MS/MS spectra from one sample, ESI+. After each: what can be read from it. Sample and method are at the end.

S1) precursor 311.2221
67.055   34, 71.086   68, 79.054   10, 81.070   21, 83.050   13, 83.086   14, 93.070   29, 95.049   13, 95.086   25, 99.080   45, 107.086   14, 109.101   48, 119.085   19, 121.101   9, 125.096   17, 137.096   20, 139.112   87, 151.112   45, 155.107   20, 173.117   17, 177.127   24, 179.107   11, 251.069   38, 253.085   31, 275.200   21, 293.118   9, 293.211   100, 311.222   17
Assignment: Ion formula C18H31O4+; adduct and structure open. Estimated probability 1.00. Retention 6.5 min.
Peak assignments: 311.222 precursor; 293.211 C18H29O3+ (H2O lost); 275.200 C18H27O2+ (2 H2O lost); 179.107 C11H15O2+; 177.127 C12H17O+; 173.117 C9H17O3+; 155.107 C9H15O2+; 151.112 C10H15O+; 139.112 C9H15O+; 137.096 C9H13O+; 125.096 C8H13O+; 121.101 C9H13+; 119.085 C9H11+; 109.101 C8H13+; 107.086 C8H11+; 99.080 C6H11O+; 95.086 C7H11+; 95.049 C6H7O+; 93.070 C7H9+; 83.086 C6H11+; 83.050 C5H7O+; 81.070 C6H9+; 79.054 C6H7+; 71.086 C5H11+; 67.055 C5H7+

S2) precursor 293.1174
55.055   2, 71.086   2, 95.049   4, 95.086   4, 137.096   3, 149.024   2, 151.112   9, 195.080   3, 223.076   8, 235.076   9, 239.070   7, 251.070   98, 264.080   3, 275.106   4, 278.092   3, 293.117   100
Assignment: Ion formula C19H17O3+; adduct and structure open. Estimated probability 0.99. Retention 6.5 min.
Peak assignments: 293.117 precursor; 275.106 C19H15O2+ (H2O lost); 251.070 C16H11O3+ (C3H6 lost); 239.070 C15H11O3+ (C4H6 lost); 235.076 C16H11O2+ (C3H6O lost); 223.076 C15H11O2+ (C4H6O lost)

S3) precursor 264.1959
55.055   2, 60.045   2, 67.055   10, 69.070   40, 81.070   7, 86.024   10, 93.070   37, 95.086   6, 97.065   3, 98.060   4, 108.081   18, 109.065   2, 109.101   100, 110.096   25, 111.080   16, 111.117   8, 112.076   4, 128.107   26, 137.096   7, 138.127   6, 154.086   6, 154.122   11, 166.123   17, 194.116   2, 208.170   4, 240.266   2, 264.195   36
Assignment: Ion formula C16H26NO2+; adduct and structure open. Estimated probability 0.99. Retention 6.5 min.
Peak assignments: 264.195 precursor; 208.170 C13H22NO+ (C3H4O lost); 166.123 C10H16NO+ (C6H10O lost); 154.122 C9H16NO+; 154.086 C8H12NO2+; 138.127 C9H16N+; 137.096 C9H13O+; 128.107 C7H14NO+; 112.076 C6H10NO+; 111.117 C8H15+; 111.080 C7H11O+; 110.096 C7H12N+; 109.101 C8H13+; 108.081 C7H10N+; 98.060 C5H8NO+; 95.086 C7H11+; 93.070 C7H9+; 86.024 C3H4NO2+; 81.070 C6H9+; 69.070 C5H9+; 67.055 C5H7+

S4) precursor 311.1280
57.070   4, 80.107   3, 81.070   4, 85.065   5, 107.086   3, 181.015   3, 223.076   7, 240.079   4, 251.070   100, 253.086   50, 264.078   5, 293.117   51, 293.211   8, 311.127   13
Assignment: Ion formula C19H19O4+; adduct and structure open. Estimated probability 1.00. Retention 6.6 min.
Peak assignments: 311.127 precursor; 293.117 C19H17O3+ (H2O lost); 253.086 C16H13O3+ (C3H6O lost); 251.070 C16H11O3+ (C3H8O lost); 223.076 C15H11O2+ (C4H8O2 lost); 85.065 C5H9O+; 57.070 C4H9+

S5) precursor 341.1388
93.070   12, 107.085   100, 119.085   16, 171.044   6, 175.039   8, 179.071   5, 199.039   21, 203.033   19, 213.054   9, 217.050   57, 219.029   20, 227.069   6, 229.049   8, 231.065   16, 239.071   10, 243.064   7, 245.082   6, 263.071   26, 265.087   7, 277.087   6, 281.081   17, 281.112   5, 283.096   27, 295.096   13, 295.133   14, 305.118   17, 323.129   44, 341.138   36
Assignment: Ion formula C20H21O5+; adduct and structure open. Estimated probability 1.00. Retention 6.7 min.
Peak assignments: 341.138 precursor; 323.129 C20H19O4+ (H2O lost); 305.118 C20H17O3+ (2 H2O lost); 295.133 C19H19O3+ (CH2O2 lost); 295.096 C18H15O4+ (C2H6O lost); 283.096 C17H15O4+ (C3H6O lost); 281.081 C17H13O4+ (C3H8O lost); 265.087 C17H13O3+ (C3H8O2 lost); 239.071 C15H11O3+; 231.065 C13H11O4+; 229.049 C13H9O4+; 227.069 C14H11O3+; 219.029 C11H7O5+; 217.050 C12H9O4+; 213.054 C13H9O3+; 203.033 C11H7O4+; 199.039 C12H7O3+; 179.071 C10H11O3+; 175.039 C10H7O3+; 171.044 C11H7O2+; 119.085 C9H11+; 107.085 C8H11+; 93.070 C7H9+

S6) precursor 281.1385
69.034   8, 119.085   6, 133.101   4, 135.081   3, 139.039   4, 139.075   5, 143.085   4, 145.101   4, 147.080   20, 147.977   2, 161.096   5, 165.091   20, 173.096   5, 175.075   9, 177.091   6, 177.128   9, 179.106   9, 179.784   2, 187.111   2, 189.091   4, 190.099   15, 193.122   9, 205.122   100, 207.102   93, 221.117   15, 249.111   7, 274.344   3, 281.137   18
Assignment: Ion formula C15H21O5+; adduct and structure open. Estimated probability 1.00. Retention 6.7 min.
Peak assignments: 281.137 precursor; 221.117 C13H17O3+ (C2H4O2 lost); 207.102 C12H15O3+ (C3H6O2 lost); 205.122 C13H17O2+ (C2H4O3 lost); 193.122 C12H17O2+ (C3H4O3 lost); 190.099 C12H14O2+•; 189.091 C12H13O2+ (C3H8O3 lost); 179.106 C11H15O2+; 177.128 C12H17O+; 177.091 C11H13O2+; 175.075 C11H11O2+; 173.096 C12H13O+; 165.091 C10H13O2+; 161.096 C11H13O+; 147.080 C10H11O+; 145.101 C11H13+; 139.075 C8H11O2+; 139.039 C7H7O3+; 133.101 C10H13+; 119.085 C9H11+; 69.034 C4H5O+

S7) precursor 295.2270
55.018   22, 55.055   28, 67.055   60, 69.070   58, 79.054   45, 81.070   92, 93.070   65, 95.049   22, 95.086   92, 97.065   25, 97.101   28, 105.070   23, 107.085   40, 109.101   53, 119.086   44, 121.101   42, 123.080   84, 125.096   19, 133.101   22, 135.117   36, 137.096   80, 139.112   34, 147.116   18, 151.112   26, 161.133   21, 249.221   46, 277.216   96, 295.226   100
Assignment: Ion formula C18H31O3+; adduct and structure open. Estimated probability 1.00. Retention 6.8 min.
Peak assignments: 295.226 precursor; 277.216 C18H29O2+ (H2O lost); 249.221 C17H29O+ (CH2O2 lost); 161.133 C12H17+; 151.112 C10H15O+; 147.116 C11H15+; 139.112 C9H15O+; 137.096 C9H13O+; 135.117 C10H15+; 133.101 C10H13+; 125.096 C8H13O+; 123.080 C8H11O+; 121.101 C9H13+; 119.086 C9H11+; 109.101 C8H13+; 107.085 C8H11+; 105.070 C8H9+; 97.101 C7H13+; 97.065 C6H9O+; 95.086 C7H11+; 95.049 C6H7O+; 93.070 C7H9+; 81.070 C6H9+; 79.054 C6H7+; 69.070 C5H9+; 67.055 C5H7+; 55.055 C4H7+; 55.018 C3H3O+

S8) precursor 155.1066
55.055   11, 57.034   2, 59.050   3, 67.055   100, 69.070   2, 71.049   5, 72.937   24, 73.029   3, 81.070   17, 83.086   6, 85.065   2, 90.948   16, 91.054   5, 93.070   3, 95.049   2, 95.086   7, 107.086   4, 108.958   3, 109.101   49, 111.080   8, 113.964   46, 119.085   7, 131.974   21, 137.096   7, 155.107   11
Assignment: Likely formula C9H14O2 ([M+H]+, ion C9H15O2+). Estimated probability 0.92. Retention 6.8 min.
Peak assignments: 155.107 precursor; 137.096 C9H13O+ (H2O lost); 119.085 C9H11+ (2 H2O lost); 111.080 C7H11O+ (C2H4O lost); 109.101 C8H13+ (CH2O2 lost); 95.086 C7H11+ (C2H4O2 lost); 91.054 C7H7+ (C2H8O2 lost); 83.086 C6H11+ (C3H4O2 lost); 81.070 C6H9+ (C3H6O2 lost); 71.049 C4H7O+ (C5H8O lost); 67.055 C5H7+ (C4H8O2 lost); 55.055 C4H7+

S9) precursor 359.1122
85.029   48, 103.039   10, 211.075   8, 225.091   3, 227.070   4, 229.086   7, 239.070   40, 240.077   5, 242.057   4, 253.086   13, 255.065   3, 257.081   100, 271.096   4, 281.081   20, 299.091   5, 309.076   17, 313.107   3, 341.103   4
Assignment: Ion formula C19H19O7+; adduct and structure open. Estimated probability 0.99. Retention 6.8 min.
Peak assignments: 341.103 C19H17O6+ (H2O lost); 309.076 C18H13O5+ (CH6O2 lost); 299.091 C17H15O5+ (C2H4O2 lost); 281.081 C17H13O4+ (C2H6O3 lost); 257.081 C15H13O4+; 253.086 C16H13O3+; 239.070 C15H11O3+; 229.086 C14H13O3+; 227.070 C14H11O3+; 211.075 C14H11O2+; 103.039 C4H7O3+; 85.029 C4H5O2+

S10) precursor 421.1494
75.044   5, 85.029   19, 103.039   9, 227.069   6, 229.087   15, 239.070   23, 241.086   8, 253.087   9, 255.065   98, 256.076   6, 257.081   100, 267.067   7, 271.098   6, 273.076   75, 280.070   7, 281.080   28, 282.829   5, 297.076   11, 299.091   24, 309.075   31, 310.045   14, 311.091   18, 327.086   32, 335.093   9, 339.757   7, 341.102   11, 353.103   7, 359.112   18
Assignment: Likely formula C21H24O9 ([M+H]+, ion C21H25O9+). Estimated probability 0.96. Retention 6.8 min.
Peak assignments: 359.112 C19H19O7+ (C2H6O2 lost); 353.103 C20H17O6+ (CH8O3 lost); 341.102 C19H17O6+ (C2H8O3 lost); 327.086 C18H15O6+ (C3H10O3 lost); 311.091 C18H15O5+; 309.075 C18H13O5+; 299.091 C17H15O5+; 273.076 C15H13O5+; 257.081 C15H13O4+; 255.065 C15H11O4+; 253.087 C16H13O3+; 241.086 C15H13O3+; 239.070 C15H11O3+; 229.087 C14H13O3+; 103.039 C4H7O3+; 85.029 C4H5O2+; 75.044 C3H7O2+
Ranked candidates for C21H24O9 [M+H]+: Chromomycinone, COC(C(=O)C(O)C(C)O)C1Cc2cc3cc(O)c(C)c(O)c3c(O)c2C(=O)C1O, p=0.31; Mensacarcin, COc1cccc2c1C(OC)C13OC1(C2=O)C(O)C(C)C(O)(C(=O)C1OC1C)C3O, p=0.03; other, p=0.66

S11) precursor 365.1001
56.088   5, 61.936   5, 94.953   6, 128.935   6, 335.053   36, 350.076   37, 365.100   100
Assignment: Likely formula C19H18O6 ([M+Na]+, ion C19H18NaO6+). Likely class: Flavonoids. Estimated probability 0.95. Retention 7.1 min.
Peak assignments: 365.100 precursor; 350.076 C18H15NaO6+•; 335.053 C17H12NaO6+ (C2H6 lost)
Ranked candidates for C19H18O6 [M+Na]+: zapotin, COc1cccc(OC)c1-c1cc(=O)c2c(OC)c(OC)ccc2o1, p=0.29; 2-(4-hydroxy-3-methylphenyl)-5,6,7-trimethoxychromen-4-one, COc1cc2oc(-c3ccc(O)c(C)c3)cc(=O)c2c(OC)c1OC, p=0.04; Scutellarein tetramethyl ether, COc1ccc(-c2cc(=O)c3c(OC)c(OC)c(OC)cc3o2)cc1, p=0.04; 6-Demethoxytangeretin, COc1ccc(-c2cc(=O)c3c(OC)cc(OC)c(OC)c3o2)cc1, p=0.04; other, p=0.59

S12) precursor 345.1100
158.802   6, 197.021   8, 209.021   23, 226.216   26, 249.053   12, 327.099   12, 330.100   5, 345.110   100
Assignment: No annotation. Retention 7.2 min.

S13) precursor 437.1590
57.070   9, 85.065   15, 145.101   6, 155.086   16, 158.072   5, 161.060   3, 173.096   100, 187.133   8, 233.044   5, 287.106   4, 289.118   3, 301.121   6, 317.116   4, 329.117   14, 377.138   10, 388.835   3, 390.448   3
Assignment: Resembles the [M+H]+ spectrum of methyl 3-(3,4-dihydroxyphenyl)-2-[(2,2-dimethylchromen-6-yl)methyl]-4-methoxy-5-oxofuran-2-carboxylate (COC(=O)C1(Cc2ccc3c(c2)C=CC(C)(C)O3)OC(=O)C(OC)=C1c1ccc(O)c(O)c1, m/z 453.1544); the precursor differs by -O. 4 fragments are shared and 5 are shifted. Ion C25H25O7+, neutral C25H24O7. Probably one oxygen fewer (a deoxy form); the site is not known. The scaffold is a hypothesis. Retention 7.2 min.
Peak assignments: 377.138 C23H21O5+ (C2H4O2 lost); 329.117 C22H17O3+; 317.116 C21H17O3+; 287.106 C20H15O2+; 173.096 C12H13O+; 161.060 C10H9O2+; 155.086 C12H11+; 145.101 C11H13+

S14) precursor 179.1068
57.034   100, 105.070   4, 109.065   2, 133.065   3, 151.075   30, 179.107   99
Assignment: Likely formula C11H14O2 ([M+H]+, ion C11H15O2+). Estimated probability 0.97. Retention 7.2 min.
Peak assignments: 179.107 precursor; 151.075 C9H11O2+ (C2H4 lost); 57.034 C3H5O+
Ranked candidates for C11H14O2 [M+H]+: 1-(4-ethoxyphenyl)propan-1-one, CCOc1ccc(C(=O)CC)cc1, p=0.19; 5-phenylvaleric acid, O=C(O)CCCCc1ccccc1, p=0.05; other, p=0.76

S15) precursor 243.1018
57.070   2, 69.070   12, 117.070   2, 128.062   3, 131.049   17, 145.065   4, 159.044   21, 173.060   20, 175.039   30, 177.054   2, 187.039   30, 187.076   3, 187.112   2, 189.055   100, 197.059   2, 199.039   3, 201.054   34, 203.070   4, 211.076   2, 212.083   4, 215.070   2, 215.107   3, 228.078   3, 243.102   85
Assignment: Ion formula C15H15O3+; adduct and structure open. Likely class: Coumarins and derivatives. Estimated probability 1.00. Retention 7.3 min.
Peak assignments: 243.102 precursor; 201.054 C12H9O3+ (C3H6 lost); 189.055 C11H9O3+ (C4H6 lost); 187.039 C11H7O3+ (C4H8 lost); 175.039 C10H7O3+ (C5H8 lost); 173.060 C11H9O2+ (C4H6O lost); 159.044 C10H7O2+ (C5H8O lost); 131.049 C9H7O+; 69.070 C5H9+

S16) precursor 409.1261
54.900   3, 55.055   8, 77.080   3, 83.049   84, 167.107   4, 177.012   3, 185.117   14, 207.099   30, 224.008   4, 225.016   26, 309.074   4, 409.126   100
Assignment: [M+Na]+, C21H22O7, c1cc2cc3ccc(=O)oc3c(OCC(OC(=O)C(C)=CC)C(C)(C)O)c2o1, [3-hydroxy-3-methyl-1-(7-oxofuro[3,2-g]chromen-9-yl)oxybutan-2-yl] (Z)-2-methylbut-2-enoate [level 2] Could also be [3-hydroxy-2-methyl-4-(7-oxofuro[3,2-g]chromen-9-yl)oxybutan-2-yl] (Z)-2-methylbut-2-enoate (CC=C(C)C(=O)OC(C)(C)C(O)COc1c2occc2cc2ccc(=O)oc12). Retention 7.3 min.
Peak assignments: 409.126 precursor; 309.074 C16H14NaO5+; 225.016 C11H6NaO4+; 207.099 C10H16NaO3+; 185.117 C10H17O3+; 167.107 C10H15O2+; 83.049 C5H7O+; 55.055 C4H7+

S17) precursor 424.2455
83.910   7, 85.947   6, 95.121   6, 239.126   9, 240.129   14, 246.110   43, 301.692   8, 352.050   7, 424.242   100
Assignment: Not annotated. Retention 7.3 min.

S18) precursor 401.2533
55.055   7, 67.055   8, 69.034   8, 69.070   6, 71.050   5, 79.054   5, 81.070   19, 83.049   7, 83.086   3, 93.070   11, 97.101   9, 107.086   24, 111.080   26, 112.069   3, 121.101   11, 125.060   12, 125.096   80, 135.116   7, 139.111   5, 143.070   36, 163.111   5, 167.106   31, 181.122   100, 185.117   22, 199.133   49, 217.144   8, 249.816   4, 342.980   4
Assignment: Likely formula C21H36O7 ([M+H]+, ion C21H37O7+). Likely class: Carboxylic acids and derivatives. Estimated probability 0.99. Retention 7.4 min.
Peak assignments: 217.144 C11H21O4+; 199.133 C11H19O3+; 185.117 C10H17O3+; 181.122 C11H17O2+; 167.106 C10H15O2+; 163.111 C11H15O+; 143.070 C7H11O3+; 139.111 C9H15O+; 135.116 C10H15+; 125.096 C8H13O+; 125.060 C7H9O2+; 121.101 C9H13+; 111.080 C7H11O+; 107.086 C8H11+; 97.101 C7H13+; 93.070 C7H9+; 83.049 C5H7O+; 81.070 C6H9+; 79.054 C6H7+; 71.050 C4H7O+; 69.070 C5H9+; 69.034 C4H5O+; 67.055 C5H7+; 55.055 C4H7+
Ranked candidates for C21H36O7 [M+H]+: Bonactin, CCC(O)CC1CCC(C(C)C(=O)OC(C)CC2CCC(C(C)C(=O)O)O2)O1, p=0.47; Feigrisolide C, CCC(O)CC1CCC(O)C(C)C(=O)OC(C)CC2CCC(O2)C(C)C(=O)O1, p=0.16; homononactyl nonactate, CCC(CC1CCC(C(C)C(=O)O)O1)OC(=O)C(C)C1CCC(CC(C)O)O1, p=0.11; other, p=0.26

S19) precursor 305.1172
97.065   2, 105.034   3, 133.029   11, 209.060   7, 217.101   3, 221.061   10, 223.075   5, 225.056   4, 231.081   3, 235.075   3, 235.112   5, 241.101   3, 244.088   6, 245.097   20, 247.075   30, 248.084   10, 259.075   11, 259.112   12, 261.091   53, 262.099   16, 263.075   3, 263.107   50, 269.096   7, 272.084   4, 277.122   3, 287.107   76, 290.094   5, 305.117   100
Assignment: Ion formula C20H17O3+; adduct and structure open. Estimated probability 0.99. Retention 7.5 min.
Peak assignments: 305.117 precursor; 287.107 C20H15O2+ (H2O lost); 277.122 C19H17O2+ (CO lost); 269.096 C20H13O+ (2 H2O lost); 263.107 C18H15O2+ (C2H2O lost); 262.099 C18H14O2+•; 261.091 C18H13O2+ (C2H4O lost); 259.112 C19H15O+ (CH2O2 lost); 259.075 C18H11O2+ (C2H6O lost); 248.084 C17H12O2+•; 247.075 C17H11O2+ (C3H6O lost); 245.097 C18H13O+ (C2H4O2 lost); 241.101 C19H13+ (CH2O2 + H2O lost); 235.112 C17H15O+ (C3H2O2 lost); 223.075 C15H11O2+ (C5H6O lost); 221.061 C15H9O2+ (C5H8O lost); 209.060 C14H9O2+ (C6H8O lost); 133.029 C8H5O2+; 105.034 C7H5O+

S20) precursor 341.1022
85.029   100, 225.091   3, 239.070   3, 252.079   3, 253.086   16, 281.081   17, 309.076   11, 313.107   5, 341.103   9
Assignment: Ion formula probably C19H17O6+. Estimated probability 0.63. Retention 7.5 min.
Peak assignments: 341.103 precursor; 313.107 C18H17O5+ (CO lost); 309.076 C18H13O5+ (CH4O lost); 281.081 C17H13O4+ (C2H4O2 lost); 253.086 C16H13O3+ (C3H4O3 lost); 85.029 C4H5O2+

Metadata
MS platform: Q Exactive
Study design: A library of natural product samples arranged in multi-well plates was profiled by LC-MS/MS in positive mode on a Q Exactive for GNPS spectral library building. No treatment comparison is designed.
Preparation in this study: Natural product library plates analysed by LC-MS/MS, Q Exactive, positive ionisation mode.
Sample metadata: method: Q Exactive, positive mode; material: natural product library plate
Title: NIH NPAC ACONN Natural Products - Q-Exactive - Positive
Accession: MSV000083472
